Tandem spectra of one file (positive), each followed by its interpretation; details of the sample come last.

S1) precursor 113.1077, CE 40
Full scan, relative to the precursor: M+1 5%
strong (>30%): 70.065 [C4H8N+ (loss of C2H5N)] 96.081 [C6H10N+ (loss of NH3)] 113.108 [C6H13N2+ (precursor)]
medium (5-30%): 58.066 [C3H8N+ (loss of C3H5N)] 70.029 79.055 96.008
Interpretation: The ion is C6H13N2+. (p = 1.00). Elutes at 4.8 min.

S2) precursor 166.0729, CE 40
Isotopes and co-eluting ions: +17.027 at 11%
strong (>30%): 166.073 [C6H8N5O+ (precursor)]
medium (5-30%): 73.065 120.081 124.051 [C5H6N3O+ (loss of CH2N2)] 149.046 [C6H5N4O+ (loss of NH3)]
weak (<5%): 59.050 87.045 90.111 95.061 [C5H7N2+ (loss of CHN3O)] 107.024 107.049 124.087 141.894 142.061 149.117
Interpretation: Ion C6H8N5O+, likely [M+H]+ of C6H7N5O; structure open. (p = 0.99). Elutes at 4.8 min.
Possible structures for C6H7N5O [M+H]+ (probability): 7-MeG, Cn1cnc2nc(N)nc(O)c21 17% | 9-Methylguanine, Cn1cnc2c(O)nc(N)nc21 5% | not listed 78%

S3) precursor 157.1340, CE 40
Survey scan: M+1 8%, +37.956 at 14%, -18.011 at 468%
strong (>30%): 113.108 [C6H13N2+ (loss of C2H4O)]
medium (5-30%): 70.065 [C4H8N+ (loss of C4H9NO)] 72.081 [C4H10N+ (loss of C4H7NO)] 74.928 96.081 [C6H10N+ (loss of C2H7NO)] 114.092 [C6H12NO+ (loss of C2H5N)] 115.955 115.964 133.965 157.134 [C8H17N2O+ (precursor)]
weak (<5%): 58.066 69.070 74.938 88.076 [C4H10NO+ (loss of C4H7N)] 98.060 103.954 111.056 111.117
Interpretation: The ion is C8H17N2O+. (p = 0.95). Elutes at 4.8 min.

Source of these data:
MS platform: Thermo Q Exactive HF-X Orbitrap
Study design: Mice were infected intraperitoneally with Escherichia coli and serum was collected 48 hours later to study changes in microbial metabolites. Infected mice are compared with uninfected controls by non-targeted metabolomics.
Sample: run type: pooled QC; method: positive ion data-dependent MS/MS; material: Blood (serum); chromatography: HILIC; SeQuant ZIC- pHILIC (150 x 2.1mm,5um)
Project: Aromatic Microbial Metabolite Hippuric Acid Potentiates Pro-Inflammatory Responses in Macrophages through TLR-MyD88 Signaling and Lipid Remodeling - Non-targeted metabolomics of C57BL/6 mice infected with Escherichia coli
